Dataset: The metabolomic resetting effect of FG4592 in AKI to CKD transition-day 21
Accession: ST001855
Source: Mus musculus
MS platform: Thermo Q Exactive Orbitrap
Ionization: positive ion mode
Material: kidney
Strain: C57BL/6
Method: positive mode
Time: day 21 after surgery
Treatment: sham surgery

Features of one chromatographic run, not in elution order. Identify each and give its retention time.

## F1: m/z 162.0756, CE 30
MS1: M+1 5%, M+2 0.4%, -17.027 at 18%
56.050 = 8 C3H6N+
60.081 = 4
74.006 = 2
84.045 = 99 C4H6NO+ (C2H6O3 lost)
85.048 = 3
102.038 = 4
102.055 = 3 C4H8NO2+ (piece *CCC(N)C(=O)O)
116.071 = 100 C5H10NO2+ (CH2O2 lost)
117.074 = 4
130.050 = 57 C5H8NO3+ (CH4O lost)
136.062 = 10
144.065 = 3 C6H10NO3+ (H2O lost)
145.049 = 16 C6H9O4+ (NH3 lost)
162.076 = 20 C6H12NO4+ precursor
-> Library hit: Glutamic acid gamma methyl ester; C6H11NO4; [M+H]+; C(CC(N)C(=O)O)C(=O)OC. Retention time: 2.0 min.

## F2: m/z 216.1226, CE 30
60.081 = 2 C3H10N+
70.066 = 1 C4H8N+
72.081 = 2 C4H10N+
74.061 = 2 C3H8NO+
84.081 = 2 C5H10N+
85.029 = 1 C4H5O2+
86.097 = 2 C5H12N+
98.097 = 9 C6H12N+
99.105 = 13
116.071 = 3 C5H10NO2+
152.071 = 2 C8H10NO2+ (C2H8O2 lost)
158.081 = 6 C7H12NO3+ (C3H6O lost)
170.081 = 1 C8H12NO3+ (C2H6O lost)
216.123 = 100 C10H18NO4+ precursor
-> Ion formula C10H18NO4+; adduct and structure open. Retention time: 2.1 min.

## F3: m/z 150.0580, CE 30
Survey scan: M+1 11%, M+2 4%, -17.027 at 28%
56.050 = 56 C3H6N+ (C2H6O2S lost)
61.011 = 19 C2H5S+ (C3H7NO2 lost)
74.024 = 3 C2H4NO2+ (C3H8S lost)
74.061 = 5 C3H8NO+ (C2H4OS lost)
87.027 = 6 C4H7S+ (CH5NO2 lost)
102.055 = 23 C4H8NO2+ (CH4S lost)
104.053 = 100 C4H10NS+ (CH2O2 lost)
105.057 = 3
121.028 = 10
122.032 = 2
133.032 = 63 C5H9O2S+ (NH3 lost)
134.035 = 3
150.058 = 15 C5H12NO2S+ precursor
-> Putatively Methionine (C5H11NO2S, [M+H]+): CSCCC(N)C(=O)O. Retention time: 2.5 min.

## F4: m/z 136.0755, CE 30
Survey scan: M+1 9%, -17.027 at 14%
91.055 = 100 C7H7+ (CH3NO lost)
92.058 = 3
94.040 = 3
107.049 = 2
110.035 = 8
119.049 = 58 C8H7O+ (NH3 lost)
136.076 = 100 C8H10NO+ precursor
-> Ion formula C8H10NO+; adduct and structure open. Retention time: 2.1 min.

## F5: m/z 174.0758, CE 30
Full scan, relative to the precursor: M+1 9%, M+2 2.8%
82.066 = 7 C5H8N+ (C2H4O4 lost)
114.055 = 10 C5H8NO2+ (C2H4O2 lost)
128.071 = 100 C6H10NO2+ (CH2O2 lost)
129.074 = 4
174.076 = 43 C7H12NO4+ precursor
-> C7H12NO4+; most likely C7H11NO4 as [M+H]+. No structure assigned. Retention time: 2.0 min.

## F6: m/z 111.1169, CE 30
55.055 = 32 C4H7+ (C4H8 lost)
68.050 = 20
69.071 = 100 C5H9+ (C3H6 lost)
70.066 = 8
82.053 = 5
83.050 = 11
83.061 = 13
84.045 = 7
84.081 = 6
87.004 = 7
88.004 = 6
94.029 = 7
95.061 = 5
97.010 = 11
-> Ion formula C8H15+; adduct and structure open. Retention time: 1.9 min.

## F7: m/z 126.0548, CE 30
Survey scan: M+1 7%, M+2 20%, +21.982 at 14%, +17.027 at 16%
53.039 = 9 C4H5+ (C2H3NO2 lost)
55.019 = 10 C3H3O+ (C3H5NO lost)
71.050 = 19 C4H7O+ (C2HNO lost)
80.050 = 43 C5H6N+ (CH2O2 lost)
81.034 = 24 C5H5O+ (CH3NO lost)
82.066 = 18 C5H8N+ (CO2 lost)
84.045 = 25 C4H6NO+ (C2H2O lost)
84.960 = 14
98.060 = 24 C5H8NO+ (CO lost)
99.044 = 14 C5H7O2+ (HCN lost)
108.045 = 90 C6H6NO+ (H2O lost)
109.029 = 41 C6H5O2+ (NH3 lost)
110.024 = 20 C5H4NO2+ (CH4 lost)
126.055 = 100 C6H8NO2+ precursor
-> Ion formula C6H8NO2+; adduct and structure open. Retention time: 2.2 min.

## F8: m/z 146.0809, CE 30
71.050 = 26 C4H7O+ (C2H5NO2 lost)
81.034 = 13 C5H5O+ (CH7NO2 lost)
84.081 = 29 C5H10N+ (CH2O3 lost)
85.029 = 10 C4H5O2+ (C2H7NO lost)
99.044 = 100 C5H7O2+ (CH5NO lost)
100.022 = 42
100.048 = 14
100.076 = 17 C5H10NO+ (CH2O2 lost)
118.065 = 27
127.039 = 25
128.071 = 13 C6H10NO2+ (H2O lost)
128.951 = 24
130.086 = 17
146.081 = 18 C6H12NO3+ precursor
-> Ion formula C6H12NO3+; adduct and structure open. Retention time: 2.3 min.

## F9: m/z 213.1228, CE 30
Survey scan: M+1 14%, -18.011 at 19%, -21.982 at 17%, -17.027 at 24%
69.070 = 3
70.066 = 100 C4H8N+
71.069 = 3
88.076 = 3
116.071 = 29 C5H10NO2+ (C5H7NO lost)
141.000 = 11
141.078 = 19
142.086 = 4
154.062 = 9
158.027 = 6
168.101 = 3
185.070 = 5
195.076 = 4
213.123 = 46 C10H17N2O3+ precursor
-> C10H17N2O3+; most likely C10H16N2O3 as [M+H]+. No structure assigned. Likely class: Carboxylic acids and derivatives. Retention time: 2.7 min.
Ranked candidates for C10H16N2O3 [M+H]+: Pro-Pro, O=C(O)C1CCCN1C(=O)C1CCCN1 0.24; 1-(2-aminopent-4-enoyl)pyrrolidine-2-carboxylic acid, C=CCC(N)C(=O)N1CCCC1C(=O)O 0.06; other 0.70

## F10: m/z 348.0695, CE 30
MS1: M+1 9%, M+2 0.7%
97.029 = 6 C5H5O2+
136.062 = 100
137.066 = 3
-> adenosine 5'-monophosphate, Nc1ncnc2c1ncn2C1OC(COP(=O)(O)O)C(O)C1O or a close isomer (C10H14N5O7P, [M+H]+). Retention time: 2.0 min.
Ranked candidates for C10H14N5O7P [M+H]+: adenosine 5'-monophosphate, Nc1ncnc2c1ncn2C1OC(COP(=O)(O)O)C(O)C1O 0.41; 2'-Adenylic acid, Nc1ncnc2c1ncn2C1OC(CO)C(O)C1OP(=O)(O)O 0.05; 3'-AMP, Nc1ncnc2c1ncn2C1OC(CO)C(OP(=O)(O)O)C1O 0.04; 7-(5-O-phosphono-ribofuranosyl)-7H-purin-2-amine, N=c1nc2ncn(C3OC(COP(=O)(O)O)C(O)C3O)c2c[nH]1 0.03; other 0.47

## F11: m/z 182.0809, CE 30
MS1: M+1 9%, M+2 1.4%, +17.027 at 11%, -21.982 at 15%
72.938 = 11
90.948 = 5
113.964 = 48
119.049 = 15 C8H7O+ (CH5NO2 lost)
123.044 = 32 C7H7O2+ (C2H5NO lost)
131.974 = 46
136.076 = 100 C8H10NO+ tyrosine immonium
137.079 = 5
141.958 = 13
147.044 = 17 C9H7O2+ (H2O + NH3 lost)
154.990 = 4
159.969 = 31
165.054 = 54 C9H9O3+ (NH3 lost)
182.080 = 10 C9H12NO3+ precursor
-> Best structure, with high confidence: Tyrosine, NC(Cc1ccc(O)cc1)C(=O)O (C9H11NO3, [M+H]+). Likely class: Carboxylic acids and derivatives. Retention time: 2.3 min.
Ranked candidates for C9H11NO3 [M+H]+: Tyrosine, NC(Cc1ccc(O)cc1)C(=O)O 0.94; other 0.06

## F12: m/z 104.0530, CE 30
56.050 = 17 C3H6N+ (CH4S lost)
58.066 = 100 C3H8N+ (CH2S lost)
60.081 = 14 C3H10N+ (CS lost)
61.011 = 38 C2H5S+ (C2H5N lost)
69.034 = 3
86.060 = 5
87.044 = 13
-> Ion formula C4H10NS+; adduct and structure open. May be an in-source fragment. Retention time: 2.5 min.

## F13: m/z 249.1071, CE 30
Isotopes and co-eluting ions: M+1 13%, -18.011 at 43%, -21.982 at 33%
72.045 = 20 C3H6NO+
86.097 = 6 C5H12N+
98.060 = 7 C5H8NO+
111.044 = 6 C6H7O2+
140.071 = 6 C7H10NO2+
158.081 = 6 C7H12NO3+ (C2H5NO3 lost)
160.061 = 9 C6H10NO4+ (C3H7NO2 lost)
161.096 = 5
161.967 = 5
186.113 = 21
190.071 = 7 C7H12NO5+ (C2H5NO lost)
214.107 = 13
231.097 = 100 C9H15N2O5+ (H2O lost)
232.119 = 14
-> C9H17N2O6+; most likely C9H16N2O6 as [M+H]+. No structure assigned. Retention time: 2.5 min.

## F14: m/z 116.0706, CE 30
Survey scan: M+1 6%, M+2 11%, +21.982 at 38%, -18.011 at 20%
56.965 = 3
59.050 = 4
69.071 = 3
70.029 = 2
70.066 = 100 C4H8N+ (CH2O2 lost)
71.050 = 2
71.069 = 2
72.045 = 8 C3H6NO+ (C2H4O lost)
74.024 = 2
87.044 = 5 C4H7O2+ (CH3N lost)
88.076 = 3
98.060 = 3
98.984 = 12
116.071 = 36 C5H10NO2+ precursor
-> Ion formula C5H10NO2+; adduct and structure open. Retention time: 2.4 min.

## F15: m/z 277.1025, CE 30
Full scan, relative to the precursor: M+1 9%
84.045 = 59 C4H6NO+
102.055 = 43 C4H8NO2+ (piece *CCC(N)C(=O)O)
130.050 = 96 C5H8NO3+ (piece *C(=O)CCC(N)C(=O)O)
131.053 = 3
148.060 = 100 C5H10NO4+ (piece *NC(CCC(=O)O)C(=O)O)
149.064 = 3
168.065 = 7 C8H10NO3+
196.060 = 5 C9H10NO4+ (CH7NO3 lost)
200.092 = 2
214.071 = 16 C9H12NO5+ (CH5NO2 lost)
218.102 = 5
242.065 = 4 C10H12NO6+ (H2O + NH3 lost)
260.076 = 11 C10H14NO7+ (NH3 lost)
277.102 = 4 C10H17N2O7+ precursor
-> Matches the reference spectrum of .gamma.-Glutamyl-L-glutamic Acid. Formula C10H16N2O7, ion [M+H]+, structure NC(CCC(=O)NC(CCC(=O)O)C(=O)O)C(=O)O. Retention time: 1.9 min.

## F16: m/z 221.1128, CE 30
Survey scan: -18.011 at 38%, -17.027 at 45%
58.066 = 5 C3H8N+
98.061 = 4 C5H8NO+
102.055 = 6 C4H8NO2+
104.107 = 100 C5H14NO+
116.071 = 4
119.049 = 7
132.066 = 4 C5H10NO3+ (C3H7NO2 lost)
144.066 = 6 C6H10NO3+ (C2H7NO2 lost)
162.076 = 21 C6H12NO4+ (C2H5NO lost)
163.039 = 4
178.123 = 9
203.102 = 73 C8H15N2O4+ (H2O lost)
204.106 = 4
221.116 = 4 C8H17N2O5+ precursor
-> C8H17N2O5+; most likely C8H16N2O5 as [M+H]+. No structure assigned. Retention time: 2.3 min.
Ranked candidates for C8H16N2O5 [M+H]+: 5-amino-2-(2,3-dihydroxypropylamino)-5-oxopentanoic acid, NC(=O)CCC(NCC(O)CO)C(=O)O 0.08; CC(NC(CCC(N)=O)C(=O)O)C(O)O 0.06; other 0.86

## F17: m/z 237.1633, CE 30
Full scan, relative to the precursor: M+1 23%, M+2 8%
91.055 = 4 C7H7+
107.085 = 6 C8H11+
115.964 = 4
120.102 = 6
131.085 = 100 C10H11+
131.974 = 3
132.089 = 6
133.974 = 5
190.951 = 5
213.922 = 3
213.941 = 4
213.969 = 4
222.140 = 7
237.164 = 23 C18H21+ precursor
-> Ion formula C18H21+; adduct and structure open. Retention time: 2.3 min.
